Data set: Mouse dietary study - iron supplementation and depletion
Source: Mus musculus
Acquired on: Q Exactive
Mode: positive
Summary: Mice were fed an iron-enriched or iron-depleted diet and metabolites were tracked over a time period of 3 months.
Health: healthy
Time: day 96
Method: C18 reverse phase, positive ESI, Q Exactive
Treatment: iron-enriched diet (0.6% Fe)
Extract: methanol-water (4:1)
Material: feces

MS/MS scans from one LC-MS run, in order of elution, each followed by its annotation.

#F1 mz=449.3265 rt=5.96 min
395.295|999 C27H39O2+ (loss of 3 H2O), 271.206|977 C19H27O+ (loss of C8H18O4), 253.195|699, 413.305|409 C27H41O3+ (loss of 2 H2O), 255.211|408 C19H27+ (loss of C8H18O5), 159.117|230 C12H15+, 239.180|181 C18H23+, 107.086|172 C8H11+, 199.149|171 C15H19+, 231.175|167,
213.164|157 C16H21+, 289.216|156, 185.133|144 C14H17+, 147.117|141 C11H15+, 145.102|133 C11H13+, 95.086|130 C7H11+, 135.117|128 C10H15+, 211.149|124 C16H19+
Result: Level 3: related to the [M+H-H2O]+ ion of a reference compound, CC(CCC(O)CCO)C1CCC2C3C(O)CC4CC(O)CCC4(C)C3CC(O)C12C, with +CO (+27.9949 Da). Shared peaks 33, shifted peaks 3. Ion formula C27H45O5+. The link is tentative.

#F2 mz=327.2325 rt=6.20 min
327.232|999 precursor, 253.195|684 C19H25+ (loss of C3H6O2), 159.117|224 C12H15+ (loss of C10H16O2), 309.222|180 C22H29O+ (loss of H2O), 281.226|159 C21H29+ (loss of CH2O2), 147.117|129 C11H15+ (loss of C11H16O2), 145.101|122 C11H13+ (loss of C11H18O2), 251.180|105 C19H23+ (loss of C3H8O2), 185.134|104 C14H17+ (loss of C8H14O2), 133.102|103 C10H13+ (loss of C12H18O2),
119.086|89 C9H11+, 173.133|88 C13H17+ (loss of C9H14O2), 161.133|78 C12H17+ (loss of C10H14O2), 107.086|77 C8H11+, 81.071|74 C6H9+, 199.149|72 C15H19+ (loss of C7H12O2), 157.101|67 C12H13+ (loss of C10H18O2), 105.070|61 C8H9+
Result: The ion is C22H31O2+.

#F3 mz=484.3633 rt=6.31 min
395.295|999 C27H39O2+ (loss of H11NO4), 413.306|524 C27H41O3+ (loss of H9NO3), 211.149|302 C16H19+, 253.196|236 C19H25+, 270.199|156, 271.207|148, 95.086|135 C7H11+, 377.284|127, 209.133|114 C16H17+, 169.102|87 C13H13+,
313.216|83, 141.091|83 C8H13O2+, 255.211|81 C19H27+, 109.102|75 C8H13+, 159.117|72 C12H15+, 185.133|70 C14H17+, 252.187|67, 269.192|66
Result: Likely formula C27H46O6 ([M+NH4]+, ion C27H50NO6+). Class: Steroids and steroid derivatives.
Structure candidates for C27H46O6 [M+NH4]+, most likely first: 18% CC(CCCC(C)C1C(O)CC2C3C(O)CC4CC(O)CCC4(C)C3CC(O)C21C)C(=O)O; 8% CC(CCCC(C)C1CCC2C3C(O)CC4CC(O)C(O)CC4(C)C3CC(O)C12C)C(=O)O; 4% CC(CCCC(C)C1CCC2C3C(O)C(O)C4CC(O)CCC4(C)C3CC(O)C12C)C(=O)O; 3% CC(CCC(O)C(C)C1CCC2C3C(O)CC4CC(O)CCC4(C)C3CC(O)C12C)C(=O)O; 67% something else

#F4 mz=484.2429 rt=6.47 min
359.161|999 C19H23N2O5+ (loss of C7H11NO), 438.231|307, 331.166|266 C18H23N2O4+ (loss of C8H11NO2), 180.102|141 C10H14NO2+, 166.087|87 C9H12NO2+, 152.071|67 C8H10NO2+, 271.146|58 C16H19N2O2+, 194.083|39, 303.172|38, 299.141|32,
164.071|22, 313.156|22, 291.172|21
Result: Likely formula C26H33N3O6 ([M+H]+, ion C26H34N3O6+). Class: Tetrapyrroles and derivatives.

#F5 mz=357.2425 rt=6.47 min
339.232|999 C23H31O2+ (loss of H2O), 357.243|818 precursor, 321.222|541 C23H29O+ (loss of 2 H2O), 90.977|344, 220.935|259, 213.128|166 C15H17O+ (loss of C8H16O2), 229.123|138 C15H17O2+ (loss of C8H16O), 303.210|126, 288.923|103, 239.143|93 C17H19O+ (loss of C6H14O2),
293.228|91 C22H29+ (loss of CH2O2 + H2O), 95.086|90 C7H11+, 197.133|90 C15H17+ (loss of C8H16O3), 185.132|87 C14H17+ (loss of C9H16O3), 159.117|85 C12H15+ (loss of C11H18O3), 211.149|83 C16H19+ (loss of C7H14O3), 297.222|82 C21H29O+ (loss of C2H4O2), 93.070|79 C7H9+
Result: The ion is C23H33O3+. Class: Steroids and steroid derivatives.

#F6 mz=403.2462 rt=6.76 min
351.232|999, 387.253|642, 369.243|488, 305.227|412 C23H29+ (loss of CH6O5), 323.237|377 C23H31O+ (loss of CH4O4), 203.107|269, 341.247|115 C23H33O2+ (loss of CH2O3), 333.220|110, 157.101|96 C12H13+, 159.117|85 C12H15+,
211.148|84 C16H19+ (loss of C8H16O5), 109.101|82 C8H13+, 241.122|82 C16H17O2+ (loss of C8H18O3), 255.138|81 C17H19O2+ (loss of C7H16O3), 95.086|81 C7H11+, 107.086|81 C8H11+, 209.133|72 C16H17+ (loss of C8H18O5), 243.139|71 C16H19O2+ (loss of C8H16O3)
Result: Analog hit: 3a-7,12-diketo-cholanic-acid | CC(CCC(=O)O)C1CCC2C3C(=O)CC4CC(O)CCC4(C)C3CC(=O)C12C | [M+H]+ | delta -2.0157 | -H2. 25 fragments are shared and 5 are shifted. So [M+H]+ of C24H34O5. The formula is firmer than the structure.

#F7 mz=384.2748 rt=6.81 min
331.227|999 C21H31O3+ (loss of 2 H2O + NH3), 313.216|426 C21H29O2+ (loss of H9NO3), 384.275|220 precursor, 267.210|104 C20H27+ (loss of CH11NO5), 149.133|104 C11H17+, 285.222|100 C20H29O+ (loss of CH9NO4), 161.133|96 C12H17+, 147.117|83 C11H15+, 175.148|81 C13H19+, 295.205|81 C21H27O+ (loss of H11NO4),
303.232|76 C20H31O2+ (loss of CH7NO3), 121.102|72 C9H13+, 135.117|69 C10H15+, 255.211|50 C19H27+ (loss of C2H11NO5), 163.149|48 C12H19+, 151.075|48 C9H11O2+, 253.196|46 C19H25+ (loss of C2H13NO5), 107.086|45 C8H11+
Result: Likely formula C21H34O5 ([M+NH4]+, ion C21H38NO5+).

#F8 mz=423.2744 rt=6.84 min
387.253|999 C24H35O4+ (loss of 2 H2O), 351.232|568 C24H31O2+ (loss of H8O4), 369.243|513 C24H33O3+ (loss of 3 H2O), 333.221|314 C24H29O+ (loss of H10O5), 388.258|169, 209.132|116, 315.213|112, 223.148|91 C17H19+, 227.144|91 C16H19O+ (loss of C8H20O5), 145.101|82 C11H13+,
405.263|80, 370.246|74, 341.247|72, 157.102|71 C12H13+, 305.227|71, 197.134|63 C15H17+, 95.086|62, 159.117|59 C12H15+
Result: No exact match. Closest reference: 2b-Hydroxycholate, CC(CCC(=O)O)C1CCC2C3C(O)CC4CC(O)C(O)CC4(C)C3CC(O)C12C ([M+H]+ 425.2898), shifted by -2.0157 (-H2). (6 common, 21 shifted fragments) So [M+H]+ of C24H38O6. Treat the relationship as a lead only.

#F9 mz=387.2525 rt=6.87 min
387.254|999 precursor, 351.232|404 C24H31O2+ (loss of 2 H2O), 369.242|396 C24H33O3+ (loss of H2O), 333.221|228 C24H29O+ (loss of 3 H2O), 315.212|92 C24H27+ (loss of H8O4), 209.133|68 C16H17+ (loss of C8H18O4), 175.112|67 C12H15O+, 227.144|62 C16H19O+ (loss of C8H16O3), 145.102|59 C11H13+, 157.101|57 C12H13+,
223.149|53 C17H19+ (loss of C7H16O4), 211.148|47 C16H19+ (loss of C8H16O4), 195.118|46 C15H15+ (loss of C9H20O4), 81.071|44, 119.086|44 C9H11+, 305.228|44 C23H29+ (loss of CH6O4), 199.149|42 C15H19+ (loss of C9H16O4), 107.086|42 C8H11+
Result: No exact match. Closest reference: 3alpha,6beta,7beta,12alpha-Tetrahydroxy-5beta-cholan-24-oic Acid, CC(CCC(=O)O)C1CCC2C3C(O)C(O)C4CC(O)CCC4(C)C3CC(O)C12C ([M+H-2H2O]+ 389.2686), shifted by -2.0157 (-H2). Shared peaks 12, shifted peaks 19. Ion formula C24H35O4+. The link is tentative. Possibly an in-source product of F8.

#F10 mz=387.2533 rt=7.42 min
369.243|999 C24H33O3+ (loss of H2O), 387.253|412 precursor, 351.232|154 C24H31O2+ (loss of 2 H2O), 341.248|112, 175.112|106 C12H15O+, 105.070|96 C8H9+, 333.221|87, 145.101|76 C11H13+, 147.117|76 C11H15+, 81.071|76 C6H9+,
159.117|71 C12H15+, 95.086|65 C7H11+, 135.117|60 C10H15+, 157.102|59 C12H13+, 173.097|59 C12H13O+, 93.071|53 C7H9+, 107.086|52 C8H11+, 121.102|49 C9H13+
Result: Level 3: related to the [M+H-2H2O]+ ion of Muricholic acid, CC(CCC(=O)O)C1CCC2C3C(O)C(O)C4CC(O)CCC4(C)C3CCC12C, with +O -H2 (+13.9793 Da). 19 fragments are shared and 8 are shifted. Ion formula C24H35O4+. Treat the relationship as a lead only.

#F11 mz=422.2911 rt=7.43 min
387.253|999 C24H35O4+ (loss of H2O + NH3), 369.243|693 C24H33O3+ (loss of 2 H2O + NH3), 405.263|648 C24H37O5+ (loss of NH3), 341.248|602 C23H33O2+ (loss of CH7NO3), 105.070|453 C8H9+, 359.258|411 C23H35O3+ (loss of CH5NO2), 351.233|326 C24H31O2+ (loss of H9NO3), 323.237|224 C23H31O+ (loss of CH9NO4), 305.227|162 C23H29+ (loss of CH11NO5), 145.102|121 C11H13+,
235.170|117 C15H23O2+ (loss of C9H17NO3), 133.101|106 C10H13+, 175.112|97 C12H15O+, 157.101|96 C12H13+, 147.117|93 C11H15+, 333.222|89 C24H29O+ (loss of H11NO4), 119.086|86 C9H11+, 263.201|85 C17H27O2+ (loss of C7H13NO3)
Result: Likely formula C24H36O5 ([M+NH4]+, ion C24H40NO5+). Class: Steroids and steroid derivatives.

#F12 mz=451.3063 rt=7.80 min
355.264|999 C24H35O2+ (loss of C2H8O4), 159.117|305 C12H15+, 373.273|167 C24H37O3+ (loss of C2H6O3), 161.133|165 C12H17+, 147.117|127 C11H15+, 81.071|120 C6H9+, 133.101|116 C10H13+, 337.253|104 C24H33O+ (loss of C2H10O5), 213.164|104 C16H21+, 173.132|89 C13H17+,
199.149|89 C15H19+, 145.102|85 C11H13+, 319.242|77 C24H31+ (loss of C2H12O6), 107.086|77 C8H11+, 149.133|75 C11H17+, 95.086|73 C7H11+, 121.102|72 C9H13+, 135.117|69 C10H15+
Result: Likely formula C26H42O6 ([M+H]+, ion C26H43O6+). Class: Steroids and steroid derivatives.

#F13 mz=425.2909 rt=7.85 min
353.248|999 C24H33O2+ (loss of H8O4), 335.238|437 C24H31O+ (loss of H10O5), 371.259|431 C24H35O3+ (loss of 3 H2O), 220.935|359, 95.086|321 C7H11+, 90.977|315, 407.281|231 C24H39O5+ (loss of H2O), 288.922|228, 425.294|195 precursor, 93.071|173 C7H9+,
159.117|164 C12H15+, 149.096|163 C10H13O+, 121.102|152 C9H13+, 343.265|148 C23H35O2+ (loss of CH6O4), 107.086|140 C8H11+, 213.164|136, 135.117|125 C10H15+, 81.071|112 C6H9+
Result: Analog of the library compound (CC(CCC(=O)O)C1CCC2C3C(=O)C(O)C4CC(O)CCC4(C)C3CCC12C); mass difference +18.0106, +H2O. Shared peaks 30, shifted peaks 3. Ion formula C24H41O6+. The formula is firmer than the structure.

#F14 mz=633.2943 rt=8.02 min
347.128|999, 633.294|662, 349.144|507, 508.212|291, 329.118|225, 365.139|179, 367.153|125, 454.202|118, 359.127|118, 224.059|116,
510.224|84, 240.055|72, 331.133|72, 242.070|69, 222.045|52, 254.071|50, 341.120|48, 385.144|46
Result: Not annotated.

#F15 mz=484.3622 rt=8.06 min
413.305|999 C27H41O3+ (loss of H9NO3), 431.316|360 C27H43O4+ (loss of 2 H2O + NH3), 367.300|101 C26H39O+ (loss of CH11NO5), 145.102|63 C11H13+, 213.164|57 C16H21+, 484.364|51 precursor, 159.117|45 C12H15+, 227.179|43 C17H23+, 253.195|42 C19H25+, 95.087|34,
241.195|34, 255.212|34, 113.097|33, 147.117|29, 101.060|28, 173.133|26, 215.179|24, 81.071|22
Result: [M+NH4]+ of C27H46O6: CC(CCCC(CO)C(=O)O)C1CCC2C3C(O)CC4CC(O)CCC4(C)C3CC(O)C12C, or an isomer much like it. Class: Steroids and steroid derivatives.
Structure candidates for C27H46O6 [M+NH4]+, most likely first: 24% CC(CCC(O)C(C)C(=O)O)C1CCC2C3C(O)CC4CC(O)CCC4(C)C3CC(O)C12C; 13% CC(CCCC(CO)C(=O)O)C1CCC2C3C(O)CC4CC(O)CCC4(C)C3CC(O)C12C; 4% CC(CC(O)CC(C)C1CCC2C3C(O)CC4CC(O)CCC4(C)C3CC(O)C12C)C(=O)O; 3% CC(CCCC(C)C1CCC2C3C(O)CC4CC(O)C(O)CC4(C)C3CC(O)C12C)C(=O)O; 56% something else

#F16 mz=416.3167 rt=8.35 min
357.279|999 C24H37O2+ (loss of C2H5NO), 135.117|272 C10H15+, 339.269|165 C24H35O+ (loss of C2H7NO2), 161.133|164 C12H17+, 147.117|151 C11H15+, 121.102|113 C9H13+, 95.086|104 C7H11+, 109.102|95 C8H13+, 107.086|95 C8H11+, 321.258|94 C24H33+ (loss of C2H9NO3),
149.133|86 C11H17+, 81.071|86 C6H9+, 175.148|73 C13H19+, 247.169|69 C16H23O2+ (loss of C10H19NO), 221.154|68 C14H21O2+ (loss of C12H21NO), 201.164|62 C15H21+, 275.201|62 C18H27O2+ (loss of C8H15NO), 119.086|58 C9H11+
Result: The ion is C26H42NO3+. Class: Steroids and steroid derivatives.

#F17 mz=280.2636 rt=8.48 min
280.264|999 precursor, 250.253|107 C17H32N+ (loss of CH2O), 262.253|102 C18H32N+ (loss of H2O), 81.071|96 C6H9+ (loss of C12H25NO), 95.086|79 C7H11+ (loss of C11H23NO), 83.086|47 C6H11+ (loss of C12H23NO), 79.055|45 C6H7+, 109.102|43 C8H13+ (loss of C10H21NO), 233.156|42, 82.066|34 C5H8N+ (loss of C13H26O),
107.086|32 C8H11+ (loss of C10H23NO), 97.101|29 C7H13+ (loss of C11H21NO), 93.070|28 C7H9+ (loss of C11H25NO), 96.081|27 C6H10N+ (loss of C12H24O), 121.102|25 C9H13+ (loss of C9H21NO), 252.112|22, 111.117|21 C8H15+ (loss of C10H19NO), 184.995|20
Result: The ion is C18H34NO+.

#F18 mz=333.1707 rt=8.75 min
333.170|999 precursor, 195.066|275 C10H11O4+ (loss of C9H14O), 151.076|271 C9H11O2+ (loss of C10H14O3), 315.159|235 C19H23O4+ (loss of H2O), 177.055|228 C10H9O3+ (loss of C9H16O2), 217.086|170 C13H13O3+ (loss of C6H12O2), 95.086|82 C7H11+, 165.091|80 C10H13O2+ (loss of C9H12O3), 189.091|74 C12H13O2+ (loss of C7H12O3), 191.107|70 C12H15O2+ (loss of C7H10O3),
297.148|67 C19H21O3+ (loss of 2 H2O), 177.091|66 C11H13O2+ (loss of C8H12O3), 191.071|64 C11H11O3+ (loss of C8H14O2), 203.106|62, 287.165|55 C18H23O3+ (loss of CH2O2), 235.097|55 C13H15O4+ (loss of C6H10O), 269.155|47 C18H21O2+ (loss of CH2O2 + H2O), 219.102|38 C13H15O3+ (loss of C6H10O2)
Result: The ion is C19H25O5+.

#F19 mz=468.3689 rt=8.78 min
415.321|999 C27H43O3+ (loss of 2 H2O + NH3), 184.073|203 C9H12O4+•, 104.108|184, 397.311|111 C27H41O2+ (loss of H9NO3), 215.179|96, 95.086|80 C7H11+, 161.133|73 C12H17+, 81.071|69 C6H9+, 201.164|67 C15H21+, 109.102|66 C8H13+,
189.165|66 C14H21+, 257.228|66 C19H29+, 149.133|66 C11H17+, 135.117|65 C10H15+, 175.148|64 C13H19+, 243.210|58 C18H27+, 121.102|55 C9H13+, 163.148|54 C12H19+
Result: The ion is C27H50NO5+. Class: Steroids and steroid derivatives.

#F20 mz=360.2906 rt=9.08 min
80.050|999 C5H6N+, 360.289|984 precursor, 104.071|298 C4H10NO2+, 86.061|77 C4H8NO+, 81.070|41 C6H9+, 95.086|30, 324.288|22
Result: Likely formula C23H38NO2 ([M]+, ion C23H38NO2+).

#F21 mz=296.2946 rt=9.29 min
296.295|999 precursor, 236.238|225 C16H30N+ (loss of C3H8O), 266.285|133 C18H36N+ (loss of CH2O), 278.284|115, 95.086|66 C7H11+, 121.101|50 C9H13+ (loss of C10H25NO), 81.071|47 C6H9+, 109.101|46 C8H13+ (loss of C11H25NO), 224.237|40 C15H30N+ (loss of C4H8O), 90.977|36,
83.086|33 C6H11+, 96.082|29 C6H10N+, 85.102|27 C6H13+, 79.055|27 C6H7+, 183.010|25, 174.139|24, 105.967|23
Result: The ion is C19H38NO+.

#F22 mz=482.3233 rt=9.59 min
327.290|999 C20H39O3+ (loss of C3H10NO4P), 76.076|111 C3H10NO+, 104.108|111 C5H14NO+, 482.331|65 precursor, 95.086|47 C7H11+, 464.313|46, 81.071|31, 156.042|23, 109.102|22, 429.334|22,
97.102|22
Result: Likely formula C23H48NO7P ([M+H]+, ion C23H49NO7P+). Class: Glycerophospholipids.
Structure candidates for C23H48NO7P [M+H]+, most likely first: 17% CCCCCCCCCCCCCCCCC(=O)OCC(O)COP(=O)(O)OCCNC (in silico); 83% something else

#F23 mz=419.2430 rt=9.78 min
197.081|999 C10H13O4+, 95.086|176 C7H11+, 81.071|153 C6H9+, 109.102|123 C8H13+, 231.103|123 C14H15O3+ (loss of C10H20O3), 123.117|109 C9H15+, 237.112|96 C13H17O4+ (loss of C11H18O2), 107.086|94 C8H11+, 93.070|70 C7H9+, 97.102|68 C7H13+,
235.097|64 C13H15O4+ (loss of C11H20O2), 151.112|61 C10H15O+, 401.231|60, 181.086|58 C10H13O3+, 83.086|58 C6H11+, 151.076|58 C9H11O2+, 419.248|55 precursor, 219.102|51 C13H15O3+
Result: The ion is C24H35O6+. Class: Prenol lipids.

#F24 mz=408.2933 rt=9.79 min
136.043|999 C4H10NO2S+, 81.071|925 C6H9+, 95.086|603 C7H11+, 121.102|529 C9H13+, 109.102|457 C8H13+, 149.133|323 C11H17+, 93.071|315 C7H9+, 135.117|286 C10H15+, 107.086|265 C8H11+, 123.117|257 C9H15+,
119.017|241 C4H7O2S+, 137.133|154 C10H17+, 147.117|125 C11H15+, 163.148|107 C12H19+, 161.132|97 C12H17+, 79.055|94 C6H7+, 119.086|91 C9H11+, 105.070|79 C8H9+
Result: Likely formula C24H41NO2S ([M+H]+, ion C24H42NO2S+). Class: Prenol lipids.
Structure candidates for C24H41NO2S [M+H]+, most likely first: 37% COC(=O)C(N)CSCC=C(C)CCC=C(C)CCC=C(C)CCC=C(C)C; 4% COC(=O)C(CS)NCC=C(C)CCC=C(C)CCC=C(C)CCC=C(C)C; 3% COC(=O)C(N)CSC(C=C(C)CCC=C(C)C)CC=C(C)CCC=C(C)C; 56% something else

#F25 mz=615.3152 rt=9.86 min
202.084|999 C10H13NNaO2+, 315.168|988, 327.168|403, 615.310|237 precursor, 148.073|217 C7H11NNaO+, 311.137|88, 314.157|60, 313.154|56 C16H22N2NaO3+, 104.108|50 C5H14NO+, 171.118|41 C13H15+,
326.156|34, 203.089|31, 325.151|26, 105.111|23, 184.074|22, 279.147|21
Result: Likely formula C33H44N4O6 ([M+Na]+, ion C33H44N4NaO6+). Class: Tetrapyrroles and derivatives.
Structure candidates for C33H44N4O6 [M+Na]+, most likely first: 14% C=CC1=C(C)C(Cc2[nH]c(CC3=C(CCC(=O)O)C(C)C(=CC4NC(=O)C(C)C4CC)N3)c(CCC(=O)O)c2C)NC1=O; 86% something else

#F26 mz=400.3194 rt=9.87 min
359.295|999 C24H39O2+ (loss of C2H3N), 323.274|355 C24H35+ (loss of C2H7NO2), 341.285|327 C24H37O+ (loss of C2H5NO), 135.117|323 C10H15+, 95.086|316 C7H11+, 149.133|315 C11H17+, 85.029|254 C4H5O2+, 81.071|247 C6H9+, 163.148|231 C12H19+, 121.102|224 C9H13+,
109.102|210 C8H13+, 177.164|162 C13H21+, 195.138|152 C12H19O2+, 107.086|150 C8H11+, 263.201|145 C17H27O2+ (loss of C9H15N), 249.185|141 C16H25O2+ (loss of C10H17N), 189.164|108 C14H21+, 123.117|102 C9H15+
Result: The ion is C26H42NO2+. Class: Steroids and steroid derivatives.

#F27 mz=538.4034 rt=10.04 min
142.027|999 C2H9NO4P+, 397.384|250 C29H49+ (loss of C2H8NO4P), 161.133|104 C12H17+, 147.118|97 C11H15+, 135.117|77 C10H15+, 95.086|73 C7H11+, 109.102|73 C8H13+, 81.071|62 C6H9+, 184.073|62 C5H15NO4P+, 175.149|50 C13H19+,
149.134|49 C11H17+, 104.108|41 C5H14NO+, 107.086|40 C8H11+, 133.102|40, 85.102|38, 83.086|36, 93.071|35, 121.102|32
Result: The ion is C31H57NO4P+. Class: Steroids and steroid derivatives.

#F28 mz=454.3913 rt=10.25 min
85.029|999 C4H5O2+, 454.389|689 precursor, 318.210|315, 317.206|42, 144.102|39, 95.086|30, 395.316|25
Result: [M+H]+ of CAR 20:1, C27H51NO4 (rule-based lipid annotation). The chain is known only by its carbons and double bonds.

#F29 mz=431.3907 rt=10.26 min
151.076|999 C9H11O2+, 165.091|923 C10H13O2+, 90.977|117, 158.964|86, 226.952|79, 111.117|59 C8H15+, 97.102|58 C7H13+, 83.086|56 C6H11+, 431.392|32 precursor, 85.102|31,
123.081|25, 191.107|25, 137.097|24, 95.086|23
Result: The ion is C29H51O2+. Class: Prenol lipids.
